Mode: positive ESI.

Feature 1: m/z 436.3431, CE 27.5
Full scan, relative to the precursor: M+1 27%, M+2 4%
[149.024, 100](C8H5O3+)  [71.086, 29](C5H11+)  [167.034, 25](C8H7O4+)  [57.071, 18](C4H9+)  [209.081, 17](C11H13O4+)  [191.071, 15](C11H11O3+)  [232.908, 4]  [164.921, 4]  [89.060, 3]
Interpretation: C26H46NO4+; most likely C26H42O4 as [M+NH4]+. No structure assigned. Likely class: Benzene and substituted derivatives. Retention 4.8 min.
Ranked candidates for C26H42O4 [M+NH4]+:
  0.11 Dinonyl phthalate, CCCCCCCCCOC(=O)c1ccccc1C(=O)OCCCCCCCCC
  0.05 Octyl decyl phthalate, CCCCCCCCCCOC(=O)c1ccccc1C(=O)OCCCCCCCC
  0.04 1-O-heptyl 2-O-undecyl benzene-1,2-dicarboxylate, CCCCCCCCCCCOC(=O)c1ccccc1C(=O)OCCCCCCC
  0.03 bis(2-ethylheptyl) benzene-1,2-dicarboxylate, CCCCCC(CC)COC(=O)c1ccccc1C(=O)OCC(CC)CCCCC
  0.77 something else

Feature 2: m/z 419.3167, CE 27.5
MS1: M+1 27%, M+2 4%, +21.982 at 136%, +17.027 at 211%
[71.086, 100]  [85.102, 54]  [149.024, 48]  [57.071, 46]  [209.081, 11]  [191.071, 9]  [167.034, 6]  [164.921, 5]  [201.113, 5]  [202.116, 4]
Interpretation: Not annotated. Retention 6.2 min.

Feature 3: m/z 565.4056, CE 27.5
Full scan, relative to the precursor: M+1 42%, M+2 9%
[133.065, 100](C9H9O+)  [203.143, 60](C14H19O+)  [185.133, 11](C14H17+)  [69.071, 10](C5H9+)  [119.086, 10](C9H11+)  [95.086, 9](C7H11+)  [215.144, 8](C15H19O+)  [157.102, 7](C12H13+)  [139.112, 7](C9H15O+)  [145.102, 7](C11H13+)  [81.071, 5](C6H9+)  [187.148, 5](C14H19+)  [159.117, 5](C12H15+)  [171.117, 5](C13H15+)  [147.117, 5](C11H15+)  [197.133, 4](C15H17+)  [137.096, 4](C9H13O+)  [147.081, 4](C10H11O+)  [133.102, 4](C10H13+)  [109.102, 4](C8H13+)  [209.133, 4](C16H17+)  [105.070, 4](C8H9+)  [121.102, 4](C9H13+)  [113.097, 4](C7H13O+)  [143.086, 4](C11H11+)  [269.190, 4]  [107.086, 3](C8H11+)  [199.149, 3](C15H19+)  [211.149, 3](C16H19+)  [57.071, 3]  [217.159, 3]  [191.144, 3](C13H19O+)  [183.118, 3](C14H15+)  [173.133, 3](C13H17+)
Interpretation: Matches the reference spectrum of Canthaxanthin (Euglenanone). Formula C40H52O2, ion [M+H]+, structure C(=CC=C(C)C=CC=C(C)C=CC1=C(C)C(=O)CCC1(C)C)C=C(C)C=CC=C(C)C=CC1=C(C)C(=O)CCC1(C)C. Belongs to Lipids and lipid-like molecules / Prenol lipids. Retention 6.4 min.

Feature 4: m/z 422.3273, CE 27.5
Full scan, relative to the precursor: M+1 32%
[149.024, 100](C8H5O3+)  [71.086, 35](C5H11+)  [167.034, 27](C8H7O4+)  [57.071, 20](C4H9+)  [96.963, 20]  [89.060, 18]  [191.070, 18](C11H11O3+)  [209.081, 17](C11H13O4+)  [133.086, 17]  [90.977, 12]  [195.123, 12]  [80.949, 11]  [82.946, 10]  [83.050, 8](C5H7O+)  [306.852, 8]  [85.102, 7](C6H13+)  [105.034, 7](C7H5O+)  [96.966, 7]  [164.921, 6]  [158.964, 5]  [218.920, 4]  [59.050, 4]  [228.998, 3]  [127.112, 3]  [294.879, 3]  [149.118, 3]
Interpretation: C25H44NO4+; most likely C25H40O4 as [M+NH4]+. No structure assigned. Likely class: Benzene and substituted derivatives. Retention 5.1 min.
Ranked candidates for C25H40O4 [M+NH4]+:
  0.19 1-O-propyl 4-O-tetradecyl benzene-1,4-dicarboxylate, CCCCCCCCCCCCCCOC(=O)c1ccc(C(=O)OCCC)cc1
  0.81 something else

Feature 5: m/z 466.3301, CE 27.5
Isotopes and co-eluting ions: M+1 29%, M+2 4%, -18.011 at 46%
[294.316, 100](C20H40N+)  [312.327, 35](C20H42NO+)  [96.963, 11]  [392.294, 11](C20H43NO4P+ (C3H6O2 lost))  [89.060, 11]  [448.320, 9](C23H47NO5P+ (H2O lost))  [133.086, 9]  [466.330, 9](C23H49NO6P+ (precursor))  [71.086, 6](C5H11+)  [155.011, 6](C3H8O5P+)  [57.071, 5](C4H9+)  [85.102, 4](C6H13+)  [95.086, 3]  [239.150, 3]
Interpretation: C23H49NO6P+; most likely C23H48NO6P as [M+H]+. No structure assigned. Likely class: Glycerophospholipids. Retention 5.3 min.

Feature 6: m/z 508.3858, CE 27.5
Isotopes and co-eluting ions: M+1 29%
[135.117, 100](C10H15+)  [133.086, 58](C6H13O3+)  [89.060, 53](C4H9O2+)  [191.180, 25](C14H23+)  [121.102, 21](C9H13+)  [283.176, 19](C12H27O7+)  [83.086, 19](C6H11+)  [95.086, 19](C7H11+)  [195.123, 18](C8H19O5+)  [239.149, 16](C10H23O6+)  [109.102, 15](C8H13+)  [107.086, 15](C8H11+)  [153.128, 13](C10H17O+)  [104.108, 13]  [177.113, 13](C8H17O4+)  [57.071, 11](C4H9+)  [151.097, 10](C6H15O4+)  [69.071, 9](C5H9+)  [107.071, 9](C4H11O3+)  [149.118, 8](C7H17O3+)  [149.133, 8](C11H17+)  [96.966, 7]  [87.045, 7](C4H7O2+)  [209.190, 7](C14H25O+)  [372.166, 6]  [93.071, 6](C7H9+)  [90.977, 5]  [82.946, 5]  [184.074, 5]  [96.962, 5]  [71.086, 5](C5H11+)  [85.102, 5](C6H13+)  [123.117, 4](C9H15+)  [86.097, 4]  [97.102, 4]  [158.964, 4]
Interpretation: Best ion formula, uncertain: C26H54NO8+. Retention 5.4 min.

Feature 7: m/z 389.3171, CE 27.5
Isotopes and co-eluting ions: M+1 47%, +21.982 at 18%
[240.233, 100](C15H30NO+)  [96.965, 7]  [202.108, 4]  [164.921, 3]  [72.045, 3]
Interpretation: Level 4: C24H40N2O2 | [M+H]+. Retention 4.6 min.

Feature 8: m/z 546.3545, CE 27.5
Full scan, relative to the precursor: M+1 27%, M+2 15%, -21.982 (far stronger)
[104.108, 100](C5H14NO+)  [487.281, 91](C23H45NaO7P+ (C3H9N lost))  [146.982, 22](C2H5NaO4P+)  [86.097, 21](C5H12N+)  [341.305, 14]  [546.354, 5](C26H54NNaO7P+ (precursor))  [96.964, 5]  [89.060, 3]
Interpretation: Lipid LPC 18:0 (C26H54NO7P, [M+Na]+), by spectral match. Class: lysophosphatidylcholine. Retention 4.6 min.

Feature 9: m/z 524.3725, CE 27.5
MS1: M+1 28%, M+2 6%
[184.074, 100](C5H15NO4P+)  [104.108, 76](C5H14NO+)  [86.097, 9](C5H12N+)  [524.372, 6](C26H55NO7P+ (precursor))  [506.362, 5](C26H53NO6P+ (H2O lost))  [60.082, 3]
Interpretation: Level 3: LPC 18:0 | C26H54NO7P | [M+H]+. Retention 4.7 min.

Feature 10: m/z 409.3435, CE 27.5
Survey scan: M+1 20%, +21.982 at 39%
[143.082, 100](C6H11N2O2+)  [126.055, 38](C6H8NO2+)  [57.071, 4]  [71.086, 4]
Interpretation: C24H45N2O3+; most likely C24H44N2O3 as [M+H]+. No structure assigned. Retention 5.2 min.
Ranked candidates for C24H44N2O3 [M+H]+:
  0.49 N-[2-(2,5-dioxopyrrolidin-1-yl)ethyl]octadecanamide, CCCCCCCCCCCCCCCCCC(=O)NCCN1C(=O)CCC1=O
  0.51 something else

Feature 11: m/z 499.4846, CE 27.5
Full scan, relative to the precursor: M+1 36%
[242.248, 100](C15H32NO+)  [88.076, 20](C4H10NO+)  [499.484, 18](C30H63N2O3+ (precursor))  [164.921, 7]
Interpretation: Level 4: C30H62N2O3 | [M+H]+. Retention 4.8 min.

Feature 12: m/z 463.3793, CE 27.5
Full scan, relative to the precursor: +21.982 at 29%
[139.076, 100](C8H11O2+)  [127.076, 60](C7H11O2+)  [71.086, 35](C5H11+)  [347.331, 31](C24H43O+)  [57.071, 31](C4H9+)  [96.965, 26]  [445.368, 26]  [417.374, 25](C28H49O2+ (CH2O2 lost))  [85.102, 22](C6H13+)  [319.300, 19](C22H39O+)  [83.086, 13](C6H11+)  [69.071, 13](C5H9+)  [97.102, 12](C7H13+)  [95.086, 12](C7H11+)  [177.091, 12](C11H13O2+)  [125.060, 12](C7H9O2+)  [81.071, 12](C6H9+)  [164.921, 11]  [111.117, 10](C8H15+)  [109.065, 9](C7H9O+)  [109.102, 9](C8H13+)  [123.081, 9](C8H11O+)  [343.132, 8]  [135.117, 7](C10H15+)  [373.310, 6]  [399.364, 6](C28H47O+ (CH2O2 + H2O lost))  [463.381, 6](C29H51O4+ (precursor))  [123.117, 6](C9H15+)  [301.289, 6]  [167.071, 6](C9H11O3+)  [403.357, 5](C27H47O2+ (C2H4O2 lost))  [151.112, 5](C10H15O+)  [96.961, 5]  [89.060, 5]  [175.149, 4](C13H19+)  [167.011, 4]
Interpretation: Composition C29H51O4+; not identified further. Retention 6.1 min.

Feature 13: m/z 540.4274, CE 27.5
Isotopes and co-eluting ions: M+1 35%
[340.322, 100](C21H42NO2+)  [123.117, 32](C9H15+)  [283.264, 21](C18H35O2+)  [540.427, 14](C31H58NO6+ (precursor))  [102.092, 9](C5H12NO+)  [81.071, 5](C6H9+)  [133.086, 5]  [89.060, 5]  [366.337, 4](C23H44NO2+)
Interpretation: Composition C31H58NO6+; not identified further. Likely class: Fatty Acyls. Retention 5.6 min.

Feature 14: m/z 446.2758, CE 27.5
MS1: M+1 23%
[129.055, 100](C6H9O3+)  [147.066, 64](C6H11O4+)  [229.144, 60](C12H21O4+)  [211.133, 60](C12H19O3+)  [83.086, 56](C6H11+)  [201.113, 55](C10H17O4+)  [96.964, 45]  [111.045, 41](C6H7O2+)  [183.102, 30](C10H15O3+)  [171.102, 29](C9H15O3+)  [164.921, 24]  [101.060, 23](C5H9O2+)  [224.877, 15]  [55.055, 14](C4H7+)  [283.191, 14](C16H27O4+)  [141.091, 13](C8H13O2+)  [71.050, 13](C4H7O+)  [429.249, 12](C22H37O8+ (NH3 lost))  [289.201, 10]  [411.239, 9](C22H35O7+ (H2O + NH3 lost))  [271.191, 9](C15H27O4+)  [339.181, 9]  [193.123, 9](C12H17O2+)  [57.071, 8](C4H9+)  [411.312, 8]  [446.271, 8]  [67.055, 8](C5H7+)  [89.060, 8](C4H9O2+)  [229.083, 7]  [87.045, 7](C4H7O2+)  [107.967, 7]  [81.070, 7](C6H9+)  [101.097, 7](C6H13O+)  [135.117, 7](C10H15+)  [133.086, 6](C6H13O3+)  [392.036, 6]
Interpretation: C22H40NO8+; most likely C22H36O8 as [M+NH4]+. No structure assigned. Retention 4.8 min.
Ranked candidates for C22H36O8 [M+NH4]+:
  0.09 O=C1CCCCC(=O)OCCCCOC(=O)CCCCC(=O)OCCCCCCO1 (in silico)
  0.04 CC1(C)COC(=O)CCCCC(=O)OCC(C)(C)COC(=O)CCCCC(=O)OC1
  0.03 O=C1CCCCCCC(=O)OCCCCOC(=O)CCCCC(=O)OCCCCO1 (in silico)
  0.84 something else

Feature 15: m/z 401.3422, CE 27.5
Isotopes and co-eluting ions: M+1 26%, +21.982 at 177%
[383.331, 100](C27H43O+ (H2O lost))  [97.065, 80](C6H9O+)  [177.128, 67](C12H17O+)  [201.112, 54]  [129.055, 53]  [401.342, 47](C27H45O2+ (precursor))  [183.102, 35]  [147.066, 27]  [101.060, 25](C5H9O2+)  [111.045, 24](C6H7O2+)  [343.132, 23]  [365.321, 22](C27H41+ (2 H2O lost))  [80.949, 21]  [95.086, 21](C7H11+)  [83.086, 20](C6H11+)  [96.965, 19]  [171.102, 17]  [257.190, 15](C18H25O+)  [180.895, 15]  [81.071, 14](C6H9+)  [97.102, 13](C7H13+)  [123.117, 13](C9H15+)  [96.962, 12]  [109.065, 12](C7H9O+)  [149.097, 11](C10H13O+)  [173.133, 11](C13H17+)  [55.055, 11](C4H7+)  [207.211, 10](C15H27+)  [271.207, 10](C19H27O+)  [128.954, 10]  [82.946, 10]  [215.143, 10](C15H19O+)  [89.061, 9]  [57.071, 9](C4H9+)  [189.113, 9]  [109.102, 9](C8H13+)
Interpretation: Composition C27H45O2+; not identified further. Likely class: Steroids and steroid derivatives. Retention 5.5 min.
Ranked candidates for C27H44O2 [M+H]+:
  0.25 alfacalcidol, C=C1C(=CC=C2CCCC3(C)C2CCC3C(C)CCCC(C)C)CC(O)CC1O
  0.11 7-Dehydrocholesterol 5,6-oxide, CC(C)CCCC(C)C1CCC2C3=CC4OC45CC(O)CCC5(C)C3CCC21C
  0.10 cholesta-5,7-dien-3beta,25-diol, CC(CCCC(C)(C)O)C1CCC2C3=CC=C4CC(O)CCC4(C)C3CCC21C
  0.05 CC(C)CCCC(C)C1CCC2C3CC(O)C4=CC(=O)CCC4(C)C3CCC12C
  0.03 7-alpha-hydroxy-4-cholesten-3-one, CC(C)CCCC(C)C1CCC2C3C(O)CC4=CC(=O)CCC4(C)C3CCC12C
  0.46 something else

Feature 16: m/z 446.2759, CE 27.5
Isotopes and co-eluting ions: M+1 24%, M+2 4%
[129.055, 100](C6H9O3+)  [147.065, 87](C6H11O4+)  [229.144, 85](C12H21O4+)  [211.133, 67](C12H19O3+)  [201.113, 66](C10H17O4+)  [111.045, 43](C6H7O2+)  [83.086, 40](C6H11+)  [183.102, 34](C10H15O3+)  [164.921, 31]  [96.965, 26]  [283.191, 24](C16H27O4+)  [101.060, 21](C5H9O2+)  [171.102, 20](C9H15O3+)  [429.248, 17]  [224.876, 15]  [271.191, 15](C15H27O4+)  [55.055, 14](C4H7+)  [90.977, 12]  [232.909, 12]  [81.071, 12](C6H9+)  [71.050, 12](C4H7O+)  [89.060, 11](C4H9O2+)  [141.091, 11](C8H13O2+)  [313.275, 10](C19H37O3+)  [357.191, 10](C18H29O7+ (C4H11NO lost))  [411.311, 9]  [339.180, 9]  [82.945, 9]  [133.087, 8](C6H13O3+)  [193.122, 8](C12H17O2+)  [80.949, 7]  [252.242, 7]  [85.065, 7](C5H9O+)  [312.222, 7]  [106.951, 6]  [153.084, 6]
Interpretation: C22H40NO8+; most likely C22H36O8 as [M+NH4]+. No structure assigned. Retention 5.2 min.
Ranked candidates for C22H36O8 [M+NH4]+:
  0.09 O=C1CCCCC(=O)OCCCCOC(=O)CCCCC(=O)OCCCCCCO1 (in silico)
  0.04 CC1(C)COC(=O)CCCCC(=O)OCC(C)(C)COC(=O)CCCCC(=O)OC1
  0.03 O=C1CCCCCCC(=O)OCCCCOC(=O)CCCCC(=O)OCCCCO1 (in silico)
  0.84 something else

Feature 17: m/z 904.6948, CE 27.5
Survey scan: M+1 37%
[89.060, 100](C4H9O2+)  [133.086, 73](C6H13O3+)  [71.086, 32](C5H11+)  [149.118, 28](C7H17O3+)  [85.102, 25](C6H13+)  [87.045, 19](C4H7O2+)  [177.112, 17](C8H17O4+)  [97.102, 13](C7H13+)  [135.117, 11](C10H15+)  [83.086, 11](C6H11+)  [73.066, 10](C4H9O+)  [117.091, 9](C6H13O2+)  [107.071, 9](C4H11O3+)  [96.963, 8]  [69.071, 7](C5H9+)  [111.117, 7](C8H15+)  [131.071, 6](C6H11O3+)  [99.117, 5](C7H15+)  [121.123, 5]  [184.074, 5]  [113.133, 5](C8H17+)  [91.076, 4]  [93.070, 3]  [107.086, 3]  [81.071, 3]  [121.101, 3]  [131.107, 3]  [605.552, 3]
Interpretation: C46H98NO15+; most likely C46H94O15 as [M+NH4]+. No structure assigned. Likely class: Organooxygen compounds. Retention 5.9 min.
Ranked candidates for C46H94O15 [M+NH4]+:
  0.49 CCCCCCCCCCCCCCCCCCOCCOCCOCCOCCOCCOCCOCCOCCOCCOCCOCCOCCOCCOCCO
  0.51 something else

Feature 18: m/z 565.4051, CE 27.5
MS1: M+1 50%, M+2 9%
[133.102, 100](C10H13+)  [137.096, 75](C9H13O+)  [145.102, 50](C11H13+)  [119.086, 43](C9H11+)  [107.086, 40](C8H11+)  [109.102, 38](C8H13+)  [157.102, 38](C12H13+)  [121.102, 32](C9H13+)  [197.133, 29](C15H17+)  [93.071, 28](C7H9+)  [105.070, 27](C8H9+)  [135.081, 26](C9H11O+)  [95.086, 26](C7H11+)  [211.149, 26](C16H19+)  [81.071, 25](C6H9+)  [151.112, 25](C10H15O+)  [96.964, 24]  [173.133, 24](C13H17+)  [371.164, 24]  [147.117, 23](C11H15+)  [191.144, 23](C13H19O+)  [159.117, 22](C12H15+)  [171.117, 22](C13H15+)  [223.149, 21](C17H19+)  [183.117, 20](C14H15+)  [209.133, 19](C16H17+)  [135.117, 19](C10H15+)  [164.921, 18]  [159.081, 18](C11H11O+)  [189.128, 18](C13H17O+)  [199.148, 15](C15H19+)  [221.133, 15](C17H17+)  [83.086, 15](C6H11+)  [123.117, 15](C9H15+)  [195.118, 14](C15H15+)  [565.409, 14](C40H53O2+ (precursor))
Interpretation: C40H53O2+; most likely C40H52O2 as [M+H]+. No structure assigned. Likely class: Prenol lipids. Retention 5.4 min.
Ranked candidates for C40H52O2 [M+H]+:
  0.16 CC(C#CC1=C(C)CC(O)CC1(C)C)=CC=CC(C)=CC=CC=C(C)C=CC=C(C)C#CC1C(C)=CC(O)CC1(C)C
  0.84 something else

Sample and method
Sample origin: Homo sapiens
Acquired on: Thermo Q Exactive Orbitrap
Clinical group: healthy
Extract: acetonitrile phase (polar lipids)
Material: adipose tissue
Run details: extraction phase: ACN; chromatography: Reversed phase; Thermo Accucore C18 (150 x 2.1mm,2.6um); sample source: Gluteal WAT
Study: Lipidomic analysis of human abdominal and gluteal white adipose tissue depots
